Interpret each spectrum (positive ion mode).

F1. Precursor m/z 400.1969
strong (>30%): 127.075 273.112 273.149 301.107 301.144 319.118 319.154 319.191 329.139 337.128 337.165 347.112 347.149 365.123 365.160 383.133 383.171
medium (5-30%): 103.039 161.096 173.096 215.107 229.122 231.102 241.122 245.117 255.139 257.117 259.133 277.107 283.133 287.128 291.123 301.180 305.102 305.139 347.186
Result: C19H30NO8+; most likely C19H26O8 as [M+NH4]+. No structure assigned. Estimated probability 0.98. RT 4.8 min.
Fragment ions: m/z 383.171 C19H27O8+ (loss of NH3); m/z 365.160 C19H25O7+ (loss of H2O + NH3); m/z 347.149 C19H23O6+ (loss of 2 H2O + NH3); m/z 337.165 C18H25O6+ (loss of CH5NO2); m/z 337.128 C17H21O7+ (loss of C2H9NO); m/z 329.139 C19H21O5+ (loss of H9NO3); m/z 319.154 C18H23O5+ (loss of CH7NO3); m/z 319.118 C17H19O6+ (loss of C2H11NO2); m/z 305.139 C17H21O5+ (loss of C2H9NO3); m/z 305.102 C16H17O6+ (loss of C3H13NO2); m/z 301.144 C18H21O4+ (loss of CH9NO4); m/z 301.107 C17H17O5+ (loss of C2H13NO3); m/z 291.123 C16H19O5+; m/z 287.128 C17H19O4+; m/z 283.133 C18H19O3+; m/z 273.149 C17H21O3+; m/z 273.112 C16H17O4+; m/z 259.133 C16H19O3+; m/z 257.117 C16H17O3+; m/z 255.139 C17H19O2+; m/z 241.122 C16H17O2+; m/z 215.107 C14H15O2+; m/z 173.096 C12H13O+; m/z 161.096 C11H13O+; m/z 127.075 C7H11O2+; m/z 103.039 C4H7O3+

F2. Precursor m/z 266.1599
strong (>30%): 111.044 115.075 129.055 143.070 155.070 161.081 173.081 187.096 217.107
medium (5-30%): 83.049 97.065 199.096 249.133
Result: C11H24NO6+; most likely C11H20O6 as [M+NH4]+. No structure assigned. Estimated probability 1.00. RT 4.8 min.
Chance of each structure for C11H20O6 [M+NH4]+: 6-O-[2-(2-hydroxyethoxy)ethyl] 1-O-methyl hexanedioate, COC(=O)CCCCC(=O)OCCOCCO (in silico), p=0.15; O=C(O)CCCCCC(=O)OCCOCCO (in silico), p=0.03; something else, p=0.82
Fragment ions: m/z 249.133 C11H21O6+ (loss of NH3); m/z 217.107 C10H17O5+ (loss of CH7NO); m/z 199.096 C10H15O4+ (loss of CH9NO2); m/z 187.096 C9H15O4+ (loss of C2H9NO2); m/z 173.081 C8H13O4+ (loss of C3H11NO2); m/z 161.081 C7H13O4+; m/z 155.070 C8H11O3+; m/z 143.070 C7H11O3+; m/z 115.075 C6H11O2+; m/z 111.044 C6H7O2+; m/z 97.065 C6H9O+; m/z 83.049 C5H7O+

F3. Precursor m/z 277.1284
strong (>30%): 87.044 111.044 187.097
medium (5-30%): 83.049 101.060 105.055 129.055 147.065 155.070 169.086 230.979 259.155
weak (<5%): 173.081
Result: C12H21O7+; most likely C12H20O7 as [M+H]+. No structure assigned. Estimated probability 0.93. RT 5.1 min.
Chance of each structure for C12H20O7 [M+H]+: 3R-[3R-(3R-Hydroxybutyryloxy)-butyryloxy)buteric acid, CC(O)CC(=O)OC(C)CC(=O)OC(C)CC(=O)O, p=0.29; something else, p=0.71
Fragment ions: m/z 187.097 C9H15O4+ (loss of C3H6O3); m/z 173.081 C8H13O4+; m/z 169.086 C9H13O3+; m/z 155.070 C8H11O3+; m/z 111.044 C6H7O2+; m/z 105.055 C4H9O3+; m/z 101.060 C5H9O2+; m/z 87.044 C4H7O2+; m/z 83.049 C5H7O+

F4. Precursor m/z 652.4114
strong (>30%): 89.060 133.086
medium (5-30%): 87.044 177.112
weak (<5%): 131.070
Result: C28H58O15, [M+NH4]+: HO-PEG14-OH or an isomer (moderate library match). OCCOCCOCCOCCOCCOCCOCCOCCOCCOCCOCCOCCOCCOCCO. RT 4.8 min.
Fragment ions: m/z 177.112 C8H17O4+; m/z 133.086 C6H13O3+; m/z 131.070 C6H11O3+; m/z 89.060 C4H9O2+; m/z 87.044 C4H7O2+

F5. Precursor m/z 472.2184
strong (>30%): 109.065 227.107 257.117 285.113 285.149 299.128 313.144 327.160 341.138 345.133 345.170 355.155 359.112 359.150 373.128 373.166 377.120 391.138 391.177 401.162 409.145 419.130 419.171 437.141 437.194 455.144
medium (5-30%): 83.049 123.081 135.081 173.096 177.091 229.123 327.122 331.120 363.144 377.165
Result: C22H34NO10+; most likely C22H30O10 as [M+NH4]+. No structure assigned. Estimated probability 0.93. RT 5.1 min.
Fragment ions: m/z 419.171 C22H27O8+ (loss of 2 H2O + NH3); m/z 391.138 C20H23O8+ (loss of C2H11NO2); m/z 373.166 C21H25O6+ (loss of CH9NO4); m/z 373.128 C20H21O7+ (loss of C2H13NO3); m/z 363.144 C19H23O7+; m/z 359.150 C20H23O6+; m/z 359.112 C19H19O7+; m/z 355.155 C21H23O5+; m/z 345.170 C20H25O5+; m/z 345.133 C19H21O6+; m/z 341.138 C20H21O5+; m/z 327.160 C20H23O4+; m/z 327.122 C19H19O5+; m/z 313.144 C19H21O4+; m/z 257.117 C16H17O3+; m/z 229.123 C15H17O2+; m/z 227.107 C15H15O2+; m/z 177.091 C11H13O2+; m/z 173.096 C12H13O+; m/z 135.081 C9H11O+; m/z 123.081 C8H11O+; m/z 109.065 C7H9O+; m/z 83.049 C5H7O+

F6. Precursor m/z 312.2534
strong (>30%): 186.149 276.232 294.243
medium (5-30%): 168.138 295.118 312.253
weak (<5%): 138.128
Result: C18H34NO3+; most likely C18H33NO3 as [M+H]+. No structure assigned. Estimated probability 0.87. RT 4.9 min.
Fragment ions: m/z 312.253 C18H34NO3+ precursor; m/z 294.243 C18H32NO2+ (loss of H2O); m/z 276.232 C18H30NO+ (loss of 2 H2O); m/z 186.149 C10H20NO2+; m/z 168.138 C10H18NO+; m/z 138.128 C9H16N+

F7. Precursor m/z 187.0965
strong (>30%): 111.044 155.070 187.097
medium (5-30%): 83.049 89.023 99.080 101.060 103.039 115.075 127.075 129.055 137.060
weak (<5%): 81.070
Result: Composition C9H15O4+; not identified further. Estimated probability 0.99. RT 4.9 min.
Fragment ions: m/z 187.097 C9H15O4+ precursor; m/z 155.070 C8H11O3+ (loss of CH4O); m/z 137.060 C8H9O2+ (loss of CH6O2); m/z 127.075 C7H11O2+ (loss of C2H4O2); m/z 115.075 C6H11O2+ (loss of C3H4O2); m/z 111.044 C6H7O2+ (loss of C3H8O2); m/z 103.039 C4H7O3+ (loss of C5H8O); m/z 101.060 C5H9O2+ (loss of C4H6O2); m/z 99.080 C6H11O+ (loss of C3H4O3); m/z 89.023 C3H5O3+ (loss of C6H10O); m/z 83.049 C5H7O+; m/z 81.070 C6H9+

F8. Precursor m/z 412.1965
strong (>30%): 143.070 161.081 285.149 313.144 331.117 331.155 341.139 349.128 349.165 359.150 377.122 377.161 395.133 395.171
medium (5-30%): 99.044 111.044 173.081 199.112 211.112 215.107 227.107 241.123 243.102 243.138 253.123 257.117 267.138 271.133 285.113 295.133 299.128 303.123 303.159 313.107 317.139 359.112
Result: C20H30NO8+; most likely C20H26O8 as [M+NH4]+. No structure assigned. Estimated probability 0.98. RT 5.0 min.
Fragment ions: m/z 395.171 C20H27O8+ (loss of NH3); m/z 377.161 C20H25O7+ (loss of H2O + NH3); m/z 359.150 C20H23O6+ (loss of 2 H2O + NH3); m/z 349.165 C19H25O6+ (loss of CH5NO2); m/z 349.128 C18H21O7+ (loss of C2H9NO); m/z 341.139 C20H21O5+ (loss of H9NO3); m/z 331.155 C19H23O5+ (loss of CH7NO3); m/z 331.117 C18H19O6+ (loss of C2H11NO2); m/z 317.139 C18H21O5+ (loss of C2H9NO3); m/z 313.144 C19H21O4+ (loss of CH9NO4); m/z 313.107 C18H17O5+ (loss of C2H13NO3); m/z 303.159 C18H23O4+; m/z 303.123 C17H19O5+; m/z 299.128 C18H19O4+; m/z 295.133 C19H19O3+; m/z 285.149 C18H21O3+; m/z 285.113 C17H17O4+; m/z 271.133 C17H19O3+; m/z 267.138 C18H19O2+; m/z 253.123 C17H17O2+; m/z 243.138 C16H19O2+; m/z 215.107 C14H15O2+; m/z 211.112 C15H15O+; m/z 199.112 C14H15O+; m/z 173.081 C8H13O4+; m/z 161.081 C7H13O4+; m/z 143.070 C7H11O3+; m/z 111.044 C6H7O2+; m/z 99.044 C5H7O2+

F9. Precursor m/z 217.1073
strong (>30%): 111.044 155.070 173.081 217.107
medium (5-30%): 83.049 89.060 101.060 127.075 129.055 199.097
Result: Composition C10H17O5+; not identified further. Possibly formed in the source. Estimated probability 0.99. RT 4.9 min.
Fragment ions: m/z 217.107 C10H17O5+ precursor; m/z 199.097 C10H15O4+ (loss of H2O); m/z 173.081 C8H13O4+ (loss of C2H4O); m/z 155.070 C8H11O3+ (loss of C2H6O2); m/z 127.075 C7H11O2+ (loss of C3H6O3); m/z 111.044 C6H7O2+; m/z 101.060 C5H9O2+; m/z 89.060 C4H9O2+; m/z 83.049 C5H7O+

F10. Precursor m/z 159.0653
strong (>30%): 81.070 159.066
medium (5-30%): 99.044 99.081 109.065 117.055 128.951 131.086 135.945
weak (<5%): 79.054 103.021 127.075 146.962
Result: Composition C7H11O4+; not identified further. Possibly formed in the source. Estimated probability 0.99. RT 5.0 min.
Fragment ions: m/z 159.066 C7H11O4+ precursor; m/z 117.055 C5H9O3+ (loss of C2H2O); m/z 99.044 C5H7O2+ (loss of C2H4O2); m/z 81.070 C6H9+ (loss of CH2O4); m/z 79.054 C6H7+ (loss of CH4O4)

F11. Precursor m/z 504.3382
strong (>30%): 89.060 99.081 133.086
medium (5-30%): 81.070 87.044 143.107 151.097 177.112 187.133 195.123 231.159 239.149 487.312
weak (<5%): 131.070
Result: C22H50NO11+; most likely C22H46O11 as [M+NH4]+. No structure assigned. Estimated probability 1.00. RT 5.2 min.
Fragment ions: m/z 487.312 C22H47O11+ (loss of NH3); m/z 239.149 C10H23O6+; m/z 231.159 C12H23O4+; m/z 195.123 C8H19O5+; m/z 187.133 C10H19O3+; m/z 177.112 C8H17O4+; m/z 151.097 C6H15O4+; m/z 143.107 C8H15O2+; m/z 133.086 C6H13O3+; m/z 131.070 C6H11O3+; m/z 99.081 C6H11O+; m/z 89.060 C4H9O2+; m/z 87.044 C4H7O2+; m/z 81.070 C6H9+

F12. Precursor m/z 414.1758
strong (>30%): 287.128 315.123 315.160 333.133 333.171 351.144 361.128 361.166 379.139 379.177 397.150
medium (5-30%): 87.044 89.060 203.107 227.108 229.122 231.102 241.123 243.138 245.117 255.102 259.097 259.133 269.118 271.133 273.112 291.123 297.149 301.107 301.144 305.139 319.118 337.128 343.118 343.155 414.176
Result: C19H28NO9+; most likely C19H24O9 as [M+NH4]+. No structure assigned. Estimated probability 0.97. RT 5.0 min.
Fragment ions: m/z 414.176 C19H28NO9+ precursor; m/z 397.150 C19H25O9+ (loss of NH3); m/z 379.139 C19H23O8+ (loss of H2O + NH3); m/z 361.128 C19H21O7+ (loss of 2 H2O + NH3); m/z 351.144 C18H23O7+ (loss of CH5NO2); m/z 343.118 C19H19O6+ (loss of H9NO3); m/z 337.128 C17H21O7+ (loss of C2H7NO2); m/z 333.133 C18H21O6+ (loss of CH7NO3); m/z 319.118 C17H19O6+ (loss of C2H9NO3); m/z 315.123 C18H19O5+ (loss of CH9NO4); m/z 305.139 C17H21O5+; m/z 301.144 C18H21O4+; m/z 301.107 C17H17O5+; m/z 291.123 C16H19O5+; m/z 287.128 C17H19O4+; m/z 273.112 C16H17O4+; m/z 271.133 C17H19O3+; m/z 269.118 C17H17O3+; m/z 259.133 C16H19O3+; m/z 255.102 C16H15O3+; m/z 245.117 C15H17O3+; m/z 243.138 C16H19O2+; m/z 241.123 C16H17O2+; m/z 231.102 C14H15O3+; m/z 229.122 C15H17O2+; m/z 227.108 C15H15O2+; m/z 203.107 C13H15O2+; m/z 89.060 C4H9O2+; m/z 87.044 C4H7O2+

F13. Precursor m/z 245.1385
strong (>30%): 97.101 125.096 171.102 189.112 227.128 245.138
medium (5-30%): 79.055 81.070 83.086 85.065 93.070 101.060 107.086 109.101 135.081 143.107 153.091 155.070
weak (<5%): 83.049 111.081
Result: Composition C12H21O5+; not identified further. Estimated probability 0.99. RT 5.1 min.
Fragment ions: m/z 245.138 C12H21O5+ precursor; m/z 227.128 C12H19O4+ (loss of H2O); m/z 189.112 C9H17O4+ (loss of C3H4O); m/z 171.102 C9H15O3+ (loss of C3H6O2); m/z 155.070 C8H11O3+ (loss of C4H10O2); m/z 153.091 C9H13O2+ (loss of C3H8O3); m/z 143.107 C8H15O2+; m/z 135.081 C9H11O+; m/z 125.096 C8H13O+; m/z 111.081 C7H11O+; m/z 109.101 C8H13+; m/z 107.086 C8H11+; m/z 101.060 C5H9O2+; m/z 97.101 C7H13+; m/z 93.070 C7H9+; m/z 85.065 C5H9O+; m/z 83.086 C6H11+; m/z 83.049 C5H7O+; m/z 81.070 C6H9+; m/z 79.055 C6H7+

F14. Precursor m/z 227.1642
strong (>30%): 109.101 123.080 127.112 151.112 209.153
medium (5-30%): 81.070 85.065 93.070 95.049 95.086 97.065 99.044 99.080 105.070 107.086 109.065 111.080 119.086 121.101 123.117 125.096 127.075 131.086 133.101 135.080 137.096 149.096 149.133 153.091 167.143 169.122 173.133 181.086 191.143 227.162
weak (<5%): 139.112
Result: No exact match. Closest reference: 7-methylidene-10-oxo-4-propan-2-ylundec-5-enoic acid, C=C(C=CC(CCC(=O)O)C(C)C)CCC(C)=O ([M+H]+ 253.1798), shifted by -26.0157 (-C2H2). So [M+H]+ of C13H22O3. The link is tentative. RT 5.0 min.
Fragment ions: m/z 227.162 C13H23O3+ precursor; m/z 209.153 C13H21O2+ (loss of H2O); m/z 191.143 C13H19O+ (loss of 2 H2O); m/z 173.133 C13H17+ (loss of 3 H2O); m/z 169.122 C10H17O2+ (loss of C3H6O); m/z 167.143 C11H19O+ (loss of C2H4O2); m/z 153.091 C9H13O2+ (loss of C4H10O); m/z 151.112 C10H15O+ (loss of C3H8O2); m/z 149.133 C11H17+ (loss of C2H6O3); m/z 149.096 C10H13O+ (loss of C3H10O2); m/z 139.112 C9H15O+ (loss of C4H8O2); m/z 137.096 C9H13O+ (loss of C4H10O2); m/z 133.101 C10H13+ (loss of C3H10O3); m/z 131.086 C10H11+ (loss of C3H12O3); m/z 127.112 C8H15O+; m/z 127.075 C7H11O2+; m/z 123.117 C9H15+; m/z 123.080 C8H11O+; m/z 121.101 C9H13+; m/z 119.086 C9H11+; m/z 111.080 C7H11O+; m/z 109.101 C8H13+; m/z 109.065 C7H9O+; m/z 107.086 C8H11+; m/z 105.070 C8H9+; m/z 99.044 C5H7O2+; m/z 97.065 C6H9O+; m/z 95.086 C7H11+; m/z 95.049 C6H7O+; m/z 93.070 C7H9+; m/z 85.065 C5H9O+; m/z 81.070 C6H9+

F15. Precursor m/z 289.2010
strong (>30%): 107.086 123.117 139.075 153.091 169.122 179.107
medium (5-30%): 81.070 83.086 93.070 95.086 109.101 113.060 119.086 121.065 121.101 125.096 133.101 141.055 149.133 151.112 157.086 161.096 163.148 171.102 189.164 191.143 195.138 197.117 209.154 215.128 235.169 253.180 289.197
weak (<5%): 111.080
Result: C15H29O5+; most likely C15H28O5 as [M+H]+. No structure assigned. Estimated probability 0.91. RT 4.9 min.
Fragment ions: m/z 253.180 C15H25O3+ (loss of 2 H2O); m/z 235.169 C15H23O2+ (loss of 3 H2O); m/z 215.128 C11H19O4+ (loss of C4H10O); m/z 209.154 C13H21O2+ (loss of C2H8O3); m/z 195.138 C12H19O2+ (loss of C3H10O3); m/z 191.143 C13H19O+ (loss of C2H10O4); m/z 189.164 C14H21+; m/z 171.102 C9H15O3+; m/z 169.122 C10H17O2+; m/z 163.148 C12H19+; m/z 157.086 C8H13O3+; m/z 153.091 C9H13O2+; m/z 151.112 C10H15O+; m/z 149.133 C11H17+; m/z 141.055 C7H9O3+; m/z 139.075 C8H11O2+; m/z 133.101 C10H13+; m/z 125.096 C8H13O+; m/z 123.117 C9H15+; m/z 121.101 C9H13+; m/z 121.065 C8H9O+; m/z 119.086 C9H11+; m/z 113.060 C6H9O2+; m/z 111.080 C7H11O+; m/z 109.101 C8H13+; m/z 107.086 C8H11+; m/z 95.086 C7H11+; m/z 93.070 C7H9+; m/z 83.086 C6H11+; m/z 81.070 C6H9+

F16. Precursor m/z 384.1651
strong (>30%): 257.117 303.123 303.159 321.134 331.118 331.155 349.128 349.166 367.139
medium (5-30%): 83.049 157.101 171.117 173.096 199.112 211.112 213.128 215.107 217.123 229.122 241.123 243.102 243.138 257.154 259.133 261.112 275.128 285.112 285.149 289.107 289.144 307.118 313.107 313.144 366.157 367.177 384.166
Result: Composition C18H26NO8+; not identified further. Estimated probability 1.00. RT 4.8 min.
Fragment ions: m/z 384.166 C18H26NO8+ precursor; m/z 367.139 C18H23O8+ (loss of NH3); m/z 349.128 C18H21O7+ (loss of H2O + NH3); m/z 331.118 C18H19O6+ (loss of 2 H2O + NH3); m/z 321.134 C17H21O6+ (loss of CH5NO2); m/z 313.107 C18H17O5+ (loss of H9NO3); m/z 307.118 C16H19O6+ (loss of C2H7NO2); m/z 303.123 C17H19O5+ (loss of CH7NO3); m/z 289.144 C17H21O4+ (loss of CH5NO4); m/z 289.107 C16H17O5+ (loss of C2H9NO3); m/z 285.112 C17H17O4+ (loss of CH9NO4); m/z 275.128 C16H19O4+; m/z 261.112 C15H17O4+; m/z 259.133 C16H19O3+; m/z 257.154 C17H21O2+; m/z 257.117 C16H17O3+; m/z 243.138 C16H19O2+; m/z 243.102 C15H15O3+; m/z 241.123 C16H17O2+; m/z 229.122 C15H17O2+; m/z 217.123 C14H17O2+; m/z 215.107 C14H15O2+; m/z 213.128 C15H17O+; m/z 211.112 C15H15O+; m/z 199.112 C14H15O+; m/z 173.096 C12H13O+; m/z 171.117 C13H15+; m/z 157.101 C12H13+; m/z 83.049 C5H7O+

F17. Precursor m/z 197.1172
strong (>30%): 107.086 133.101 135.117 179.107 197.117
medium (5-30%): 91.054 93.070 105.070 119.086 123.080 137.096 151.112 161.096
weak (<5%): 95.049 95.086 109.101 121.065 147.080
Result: Putatively Loliolide (C11H16O3, [M+H]+): CC1(C)CC(O)CC2(C)OC(=O)C=C12 Regioisomers cannot be ruled out by MS2. RT 5.0 min.
Fragment ions: m/z 197.117 C11H17O3+ precursor; m/z 179.107 C11H15O2+ (loss of H2O); m/z 161.096 C11H13O+ (loss of 2 H2O); m/z 151.112 C10H15O+ (loss of CH2O2); m/z 137.096 C9H13O+ (loss of C2H4O2); m/z 135.117 C10H15+ (loss of CH2O3); m/z 133.101 C10H13+ (loss of CH2O2 + H2O); m/z 123.080 C8H11O+ (loss of C3H6O2); m/z 121.065 C8H9O+ (loss of C3H8O2); m/z 119.086 C9H11+ (loss of C2H6O3); m/z 109.101 C8H13+ (loss of C3H4O3); m/z 107.086 C8H11+ (loss of C3H6O3); m/z 105.070 C8H9+ (loss of C3H8O3); m/z 95.086 C7H11+; m/z 95.049 C6H7O+; m/z 93.070 C7H9+; m/z 91.054 C7H7+

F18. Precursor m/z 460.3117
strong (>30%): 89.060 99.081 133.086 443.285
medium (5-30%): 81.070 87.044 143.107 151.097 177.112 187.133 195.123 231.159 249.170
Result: C20H46NO10+; most likely C20H42O10 as [M+NH4]+. No structure assigned. Class: Organooxygen compounds. Estimated probability 1.00. RT 5.0 min.
Fragment ions: m/z 443.285 C20H43O10+ (loss of NH3); m/z 249.170 C12H25O5+; m/z 231.159 C12H23O4+; m/z 195.123 C8H19O5+; m/z 187.133 C10H19O3+; m/z 177.112 C8H17O4+; m/z 151.097 C6H15O4+; m/z 143.107 C8H15O2+; m/z 133.086 C6H13O3+; m/z 99.081 C6H11O+; m/z 89.060 C4H9O2+; m/z 87.044 C4H7O2+; m/z 81.070 C6H9+

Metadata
Source given for the study: environmental samples
Acquired on: Q Exactive
Study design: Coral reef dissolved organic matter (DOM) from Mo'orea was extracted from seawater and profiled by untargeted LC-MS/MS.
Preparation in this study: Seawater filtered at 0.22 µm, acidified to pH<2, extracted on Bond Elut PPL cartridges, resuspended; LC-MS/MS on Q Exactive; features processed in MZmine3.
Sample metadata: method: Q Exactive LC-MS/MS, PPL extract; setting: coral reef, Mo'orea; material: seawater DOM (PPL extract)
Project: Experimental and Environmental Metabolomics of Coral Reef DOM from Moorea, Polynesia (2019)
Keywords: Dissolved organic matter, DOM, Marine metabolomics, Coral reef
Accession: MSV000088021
